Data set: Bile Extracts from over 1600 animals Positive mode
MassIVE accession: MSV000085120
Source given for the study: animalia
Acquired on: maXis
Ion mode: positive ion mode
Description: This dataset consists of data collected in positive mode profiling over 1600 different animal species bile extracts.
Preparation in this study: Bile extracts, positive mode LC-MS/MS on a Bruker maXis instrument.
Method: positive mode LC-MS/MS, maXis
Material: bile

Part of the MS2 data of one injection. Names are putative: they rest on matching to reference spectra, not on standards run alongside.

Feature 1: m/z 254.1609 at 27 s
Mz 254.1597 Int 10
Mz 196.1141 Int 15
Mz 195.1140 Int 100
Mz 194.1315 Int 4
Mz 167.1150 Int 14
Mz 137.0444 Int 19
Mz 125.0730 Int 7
Likely formula C11H19N5O2 ([M+H]+, ion C11H20N5O2+). Class: Carboxylic acids and derivatives. Confidence 0.96.
Peaks: 137.0444: C5H5N4O+; 195.1140: C10H15N2O2+ (loss of CH5N3); 254.1597: C11H20N5O2+ precursor
Ranked candidates for C11H19N5O2 [M+H]+: Verpacamide A, NC(N)=NCCCC1NC(=O)C2CCCN2C1=O 0.51; none of these 0.49

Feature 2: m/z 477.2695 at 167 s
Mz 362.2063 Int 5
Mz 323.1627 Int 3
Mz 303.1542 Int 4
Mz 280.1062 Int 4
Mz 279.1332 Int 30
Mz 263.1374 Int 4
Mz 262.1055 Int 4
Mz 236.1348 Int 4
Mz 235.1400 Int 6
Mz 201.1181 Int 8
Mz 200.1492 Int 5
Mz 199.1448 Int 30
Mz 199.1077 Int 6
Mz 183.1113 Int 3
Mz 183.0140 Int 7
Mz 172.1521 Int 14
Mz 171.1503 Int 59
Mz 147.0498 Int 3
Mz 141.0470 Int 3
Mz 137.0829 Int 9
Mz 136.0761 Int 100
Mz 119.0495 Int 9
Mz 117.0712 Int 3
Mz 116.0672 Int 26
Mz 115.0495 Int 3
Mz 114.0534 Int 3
Likely formula C24H36N4O6 ([M+H]+, ion C24H37N4O6+). Confidence 0.96.
Peaks: 119.0495: C8H7O+; 136.0761: C8H10NO+; 137.0829: C6H9N4+; 171.1503: C9H19N2O+; 183.0140: C5H3N4O4+; 199.1077: C9H15N2O3+; 199.1448: C10H19N2O2+; 235.1400: C8H19N4O4+; 263.1374: C14H19N2O3+; 279.1332: C14H19N2O4+; 362.2063: C19H28N3O4+
Ranked candidates for C24H36N4O6 [M+H]+: CC(C)C(N)C(=O)NC(C(=O)NC(Cc1ccc(O)cc1)C(=O)N1CCCC1C(=O)O)C(C)C (in silico) 0.22; none of these 0.78

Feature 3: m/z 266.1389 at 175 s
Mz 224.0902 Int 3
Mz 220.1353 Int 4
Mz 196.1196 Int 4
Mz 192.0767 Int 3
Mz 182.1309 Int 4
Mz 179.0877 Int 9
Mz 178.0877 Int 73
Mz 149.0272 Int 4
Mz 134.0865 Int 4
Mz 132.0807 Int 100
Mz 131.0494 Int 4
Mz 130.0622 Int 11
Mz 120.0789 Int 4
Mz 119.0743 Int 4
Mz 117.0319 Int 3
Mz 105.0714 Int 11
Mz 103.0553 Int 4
The ion is C14H20NO4+. Class: Carboxylic acids and derivatives. Confidence 0.98.
Peaks: 131.0494: C9H7O+; 132.0807: C9H10N+

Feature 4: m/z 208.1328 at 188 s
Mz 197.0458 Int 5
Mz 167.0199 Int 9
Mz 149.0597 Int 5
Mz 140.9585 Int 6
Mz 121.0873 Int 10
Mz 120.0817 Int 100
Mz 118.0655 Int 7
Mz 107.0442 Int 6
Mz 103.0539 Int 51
The ion is C12H18NO2+. Confidence 0.95.
Peaks: 103.0539: C8H7+; 118.0655: C8H8N+ (loss of C4H10O2); 120.0817: C8H10N+ (loss of C4H8O2); 149.0597: C9H9O2+ (loss of C3H9N)

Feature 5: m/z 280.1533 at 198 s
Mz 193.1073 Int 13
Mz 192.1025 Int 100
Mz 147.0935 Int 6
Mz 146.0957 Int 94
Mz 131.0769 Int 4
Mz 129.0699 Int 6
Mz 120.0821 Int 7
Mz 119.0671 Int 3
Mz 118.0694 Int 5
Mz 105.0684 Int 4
The ion is C15H22NO4+. Class: Carboxylic acids and derivatives. Confidence 1.00.
Peaks: 129.0699: C10H9+; 146.0957: C10H12N+; 192.1025: C11H14NO2+ (loss of C4H8O2)

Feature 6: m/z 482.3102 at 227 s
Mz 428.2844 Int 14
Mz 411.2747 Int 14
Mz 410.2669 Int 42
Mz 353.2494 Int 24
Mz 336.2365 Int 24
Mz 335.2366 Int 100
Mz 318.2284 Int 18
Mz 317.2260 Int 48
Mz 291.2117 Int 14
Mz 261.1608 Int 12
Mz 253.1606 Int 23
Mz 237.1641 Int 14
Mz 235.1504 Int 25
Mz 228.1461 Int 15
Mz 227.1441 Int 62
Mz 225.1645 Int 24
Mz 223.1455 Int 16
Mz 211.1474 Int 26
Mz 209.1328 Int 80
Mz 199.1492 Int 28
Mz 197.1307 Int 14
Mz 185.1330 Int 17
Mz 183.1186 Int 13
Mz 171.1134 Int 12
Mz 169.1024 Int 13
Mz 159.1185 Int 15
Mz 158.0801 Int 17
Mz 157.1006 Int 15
Likely formula C26H43NO7 ([M+H]+, ion C26H44NO7+). Confidence 0.96.
Peaks: 157.1006: C12H13+; 158.0801: C7H12NO3+; 169.1024: C13H13+; 185.1330: C14H17+; 197.1307: C15H17+; 199.1492: C15H19+; 209.1328: C16H17+; 211.1474: C16H19+; 225.1645: C17H21+; 227.1441: C16H19O+; 237.1641: C18H21+; 317.2260: C24H29+; 335.2366: C24H31O+; 336.2365: C16H34NO6+; 353.2494: C24H33O2+; 410.2669: C26H36NO3+ (loss of H8O4); 411.2747: C23H39O6+ (loss of C3H5NO)
Ranked candidates for C26H43NO7 [M+H]+: CC(CCC(=O)NCC(=O)O)C1CCC2C3C(O)CC4C(O)C(O)CCC4(C)C3CC(O)C12C 0.06; CC(CCC(=O)NCC(=O)O)C1CCC2C3C(O)C(O)C4CC(O)CCC4(C)C3CC(O)C12C (in silico) 0.05; CC(CCC(=O)NCC(=O)O)C1CCC2C3C(O)CC4CC(O)CC(O)C4(C)C3CC(O)C12C (in silico) 0.03; none of these 0.86

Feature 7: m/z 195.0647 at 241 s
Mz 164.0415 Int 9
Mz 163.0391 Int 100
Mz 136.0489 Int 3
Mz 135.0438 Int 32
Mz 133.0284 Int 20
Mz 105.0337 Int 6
Likely formula C10H10O4 ([M+H]+, ion C10H11O4+). Confidence 1.00.
Peaks: 105.0337: C7H5O+ (loss of C3H6O3); 133.0284: C8H5O2+ (loss of C2H6O2); 135.0438: C8H7O2+ (loss of C2H4O2); 163.0391: C9H7O3+ (loss of CH4O)
Ranked candidates for C10H10O4 [M+H]+: Dimethyl phthalate, COC(=O)c1ccccc1C(=O)OC 0.39; none of these 0.61

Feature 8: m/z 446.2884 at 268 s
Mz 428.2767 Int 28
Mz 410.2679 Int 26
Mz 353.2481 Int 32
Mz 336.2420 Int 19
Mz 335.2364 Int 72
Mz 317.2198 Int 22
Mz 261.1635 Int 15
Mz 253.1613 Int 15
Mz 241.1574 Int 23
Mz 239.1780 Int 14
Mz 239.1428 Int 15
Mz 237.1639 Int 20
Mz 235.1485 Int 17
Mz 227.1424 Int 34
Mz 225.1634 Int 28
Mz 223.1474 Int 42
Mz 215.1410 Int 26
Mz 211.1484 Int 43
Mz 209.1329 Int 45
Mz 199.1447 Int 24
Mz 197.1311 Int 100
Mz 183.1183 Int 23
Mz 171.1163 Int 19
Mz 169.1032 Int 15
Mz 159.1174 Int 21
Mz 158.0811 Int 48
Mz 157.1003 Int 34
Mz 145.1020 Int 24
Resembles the [M+H-H2O]+ spectrum of glycohyocholic acid (CC(CCC(=O)NCC(=O)O)C1CCC2C3C(O)C(O)C4CC(O)CCC4(C)C3CCC12C, m/z 448.3057); the precursor differs by -H2. That gives C26H40NO5+. The link is tentative.
Peaks: 145.1020: C11H13+; 157.1003: C12H13+; 158.0811: C7H12NO3+; 159.1174: C12H15+; 171.1163: C13H15+; 197.1311: C15H17+; 209.1329: C16H17+; 211.1484: C16H19+; 223.1474: C17H19+; 225.1634: C17H21+; 227.1424: C16H19O+; 235.1485: C18H19+; 237.1639: C18H21+; 239.1428: C17H19O+; 241.1574: C17H21O+; 335.2364: C24H31O+; 353.2481: C24H33O2+ (loss of C2H7NO3); 410.2679: C26H36NO3+ (loss of 2 H2O); 428.2767: C26H38NO4+ (loss of H2O)

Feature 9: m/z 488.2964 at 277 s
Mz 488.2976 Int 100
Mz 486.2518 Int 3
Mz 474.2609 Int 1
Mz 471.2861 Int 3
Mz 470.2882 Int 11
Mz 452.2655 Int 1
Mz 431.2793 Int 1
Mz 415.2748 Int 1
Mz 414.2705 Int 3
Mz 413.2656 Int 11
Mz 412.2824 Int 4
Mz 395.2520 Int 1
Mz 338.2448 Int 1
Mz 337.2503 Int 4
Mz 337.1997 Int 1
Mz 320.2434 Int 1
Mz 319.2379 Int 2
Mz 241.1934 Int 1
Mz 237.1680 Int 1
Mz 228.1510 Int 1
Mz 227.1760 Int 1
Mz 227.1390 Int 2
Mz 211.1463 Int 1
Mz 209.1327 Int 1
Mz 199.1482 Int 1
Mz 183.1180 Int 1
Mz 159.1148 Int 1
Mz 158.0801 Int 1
The ion is C26H43NNaO6+. Confidence 1.00.
Peaks: 158.0801: C7H12NO3+; 183.1180: C14H15+; 199.1482: C15H19+; 209.1327: C16H17+; 227.1390: C14H20NaO+; 237.1680: C11H25O5+; 395.2520: C24H36NaO3+ (loss of C2H7NO3); 413.2656: C24H38NaO4+ (loss of C2H5NO2); 470.2882: C26H41NNaO5+ (loss of H2O); 488.2976: C26H43NNaO6+ precursor

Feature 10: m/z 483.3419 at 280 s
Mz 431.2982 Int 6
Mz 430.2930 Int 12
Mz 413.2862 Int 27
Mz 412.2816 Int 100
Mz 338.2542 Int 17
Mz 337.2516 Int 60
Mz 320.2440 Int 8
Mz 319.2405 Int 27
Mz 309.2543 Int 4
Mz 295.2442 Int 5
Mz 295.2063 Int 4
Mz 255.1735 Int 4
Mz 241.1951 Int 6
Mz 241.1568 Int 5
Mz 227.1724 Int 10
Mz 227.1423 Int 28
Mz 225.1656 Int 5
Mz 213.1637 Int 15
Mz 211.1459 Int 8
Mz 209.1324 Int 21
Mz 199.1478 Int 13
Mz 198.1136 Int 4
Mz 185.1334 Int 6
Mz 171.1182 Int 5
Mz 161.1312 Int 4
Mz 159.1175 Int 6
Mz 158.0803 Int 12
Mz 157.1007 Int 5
glycocholic acid, C26H43NO6, [M+NH4]+, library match (level 2). SMILES C1C(O)C2C(CC(O)C3(C)C(C(C)CCC(=O)NCC(=O)O)CCC23)C2(C)CCC(O)CC12.
Peaks: 157.1007: C12H13+; 158.0803: C7H12NO3+ (piece *C(C)CCC(=O)NCC(=O)O); 159.1175: C12H15+; 161.1312: C12H17+; 185.1334: C14H17+; 198.1136: C10H16NO3+; 199.1478: C15H19+; 209.1324: C16H17+; 211.1459: C16H19+; 213.1637: C16H21+; 227.1423: C16H19O+; 241.1568: C17H21O+; 241.1951: C18H25+; 255.1735: C18H23O+; 309.2543: C18H33N2O2+; 319.2405: C24H31+; 337.2516: C24H33O+; 412.2816: C26H38NO3+ (loss of H9NO3); 430.2930: C26H40NO4+ (loss of 2 H2O + NH3)

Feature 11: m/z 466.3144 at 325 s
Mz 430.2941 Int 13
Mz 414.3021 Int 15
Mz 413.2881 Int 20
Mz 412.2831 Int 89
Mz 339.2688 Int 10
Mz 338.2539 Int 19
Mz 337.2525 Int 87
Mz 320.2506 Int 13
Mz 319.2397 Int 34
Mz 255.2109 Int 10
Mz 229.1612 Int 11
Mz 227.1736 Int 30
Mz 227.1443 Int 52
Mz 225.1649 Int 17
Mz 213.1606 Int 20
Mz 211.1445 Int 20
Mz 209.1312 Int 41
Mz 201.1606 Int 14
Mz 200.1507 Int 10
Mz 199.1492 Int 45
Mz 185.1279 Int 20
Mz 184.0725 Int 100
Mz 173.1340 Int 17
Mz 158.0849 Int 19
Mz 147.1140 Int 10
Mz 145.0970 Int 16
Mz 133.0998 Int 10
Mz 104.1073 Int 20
Formula only (level 4): C26H43NO6, [M+H]+.
Peaks: 104.1073: C5H14NO+; 133.0998: C10H13+; 199.1492: C15H19+; 209.1312: C16H17+; 225.1649: C17H21+; 227.1443: C16H19O+; 255.2109: C19H27+; 319.2397: C24H31+; 337.2525: C24H33O+; 339.2688: C24H35O+; 412.2831: C26H38NO3+ (loss of 3 H2O); 430.2941: C26H40NO4+ (loss of 2 H2O)

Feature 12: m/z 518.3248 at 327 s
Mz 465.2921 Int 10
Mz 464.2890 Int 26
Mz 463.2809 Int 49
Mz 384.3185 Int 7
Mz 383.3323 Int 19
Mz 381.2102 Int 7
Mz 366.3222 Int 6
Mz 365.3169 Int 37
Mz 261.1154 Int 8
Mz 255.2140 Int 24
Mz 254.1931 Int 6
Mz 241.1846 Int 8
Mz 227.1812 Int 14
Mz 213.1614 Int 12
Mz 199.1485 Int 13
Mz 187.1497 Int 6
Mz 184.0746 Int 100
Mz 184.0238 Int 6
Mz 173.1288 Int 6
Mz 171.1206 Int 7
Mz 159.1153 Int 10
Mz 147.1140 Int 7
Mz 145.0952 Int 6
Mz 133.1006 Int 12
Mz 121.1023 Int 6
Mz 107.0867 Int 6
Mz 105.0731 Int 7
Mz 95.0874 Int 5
[M+H]+ of LPC 18:3, C26H48NO7P (rule-based lipid annotation).
Peaks: 107.0867: C8H11+; 121.1023: C9H13+; 133.1006: C10H13+; 159.1153: C12H15+; 199.1485: C15H19+; 365.3169: C20H46O3P+; 463.2809: C23H44O7P+ (loss of C3H5N)

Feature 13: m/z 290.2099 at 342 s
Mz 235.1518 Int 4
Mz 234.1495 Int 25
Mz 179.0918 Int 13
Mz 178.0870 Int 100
The ion is C18H28NO2+. Confidence 0.98.
Peaks: 178.0870: C10H12NO2+; 234.1495: C14H20NO2+ (loss of C4H8)

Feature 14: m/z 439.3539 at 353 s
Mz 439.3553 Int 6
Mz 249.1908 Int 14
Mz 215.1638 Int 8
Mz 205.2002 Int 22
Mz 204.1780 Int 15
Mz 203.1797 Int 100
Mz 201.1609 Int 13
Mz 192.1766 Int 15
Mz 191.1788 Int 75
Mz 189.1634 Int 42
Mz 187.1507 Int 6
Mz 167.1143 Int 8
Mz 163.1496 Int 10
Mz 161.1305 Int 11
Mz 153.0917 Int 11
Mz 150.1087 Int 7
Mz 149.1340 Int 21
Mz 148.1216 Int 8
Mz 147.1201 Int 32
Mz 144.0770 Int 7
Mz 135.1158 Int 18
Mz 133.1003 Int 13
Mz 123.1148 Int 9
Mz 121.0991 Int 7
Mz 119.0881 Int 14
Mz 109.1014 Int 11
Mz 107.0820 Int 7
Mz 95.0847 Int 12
The ion is C30H47O2+. Class: Prenol lipids. Confidence 1.00.
Peaks: 95.0847: C7H11+; 109.1014: C8H13+; 133.1003: C10H13+; 135.1158: C10H15+; 153.0917: C9H13O2+; 189.1634: C14H21+; 191.1788: C14H23+; 203.1797: C15H23+; 439.3553: C30H47O2+ precursor

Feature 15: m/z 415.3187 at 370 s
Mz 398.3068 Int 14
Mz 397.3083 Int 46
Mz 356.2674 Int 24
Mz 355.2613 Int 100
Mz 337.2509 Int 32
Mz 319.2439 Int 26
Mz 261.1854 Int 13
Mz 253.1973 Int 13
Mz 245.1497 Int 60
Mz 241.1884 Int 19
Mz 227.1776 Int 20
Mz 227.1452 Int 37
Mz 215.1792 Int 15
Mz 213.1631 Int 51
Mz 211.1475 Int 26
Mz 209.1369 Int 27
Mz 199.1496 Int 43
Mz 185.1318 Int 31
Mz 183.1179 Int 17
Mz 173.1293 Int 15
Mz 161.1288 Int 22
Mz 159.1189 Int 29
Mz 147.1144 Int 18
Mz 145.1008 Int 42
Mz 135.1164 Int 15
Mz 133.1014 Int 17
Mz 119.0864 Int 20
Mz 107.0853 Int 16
The ion is C27H43O3+. Class: Steroids and steroid derivatives. Possibly formed in the source. Confidence 1.00.
Peaks: 107.0853: C8H11+; 119.0864: C9H11+; 133.1014: C10H13+; 135.1164: C10H15+; 145.1008: C11H13+; 183.1179: C14H15+; 185.1318: C14H17+; 211.1475: C16H19+; 213.1631: C16H21+; 215.1792: C16H23+; 227.1776: C17H23+; 261.1854: C17H25O2+; 319.2439: C24H31+ (loss of C3H12O3); 337.2509: C24H33O+ (loss of C3H10O2); 355.2613: C24H35O2+ (loss of C3H8O); 397.3083: C27H41O2+ (loss of H2O)

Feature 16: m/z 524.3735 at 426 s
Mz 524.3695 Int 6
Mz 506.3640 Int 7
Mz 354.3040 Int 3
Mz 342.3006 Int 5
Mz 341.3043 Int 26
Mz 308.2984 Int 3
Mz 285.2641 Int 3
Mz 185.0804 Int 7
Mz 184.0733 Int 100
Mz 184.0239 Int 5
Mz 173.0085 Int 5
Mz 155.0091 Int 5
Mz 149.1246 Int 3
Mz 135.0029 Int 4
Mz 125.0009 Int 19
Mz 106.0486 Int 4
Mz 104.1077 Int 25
Tentative: LPC 18:0 (C26H54NO7P, [M+H]+).
Peaks: 104.1077: C5H14NO+; 125.0009: C2H6O4P+; 184.0733: C5H15NO4P+; 341.3043: C21H41O3+; 506.3640: C26H53NO6P+ (loss of H2O); 524.3695: C26H55NO7P+ precursor

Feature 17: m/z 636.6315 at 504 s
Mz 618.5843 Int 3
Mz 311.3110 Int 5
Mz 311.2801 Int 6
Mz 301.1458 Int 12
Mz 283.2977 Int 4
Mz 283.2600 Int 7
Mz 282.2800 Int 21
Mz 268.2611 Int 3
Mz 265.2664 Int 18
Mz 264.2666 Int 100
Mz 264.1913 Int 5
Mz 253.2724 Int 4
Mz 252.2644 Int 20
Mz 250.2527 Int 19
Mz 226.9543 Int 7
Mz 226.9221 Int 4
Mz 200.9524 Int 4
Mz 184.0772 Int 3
Likely formula C41H81NO3 ([M+H]+, ion C41H82NO3+). Class: Sphingolipids. Confidence 0.94.
Peaks: 250.2527: C17H32N+; 264.2666: C18H34N+; 282.2800: C18H36NO+
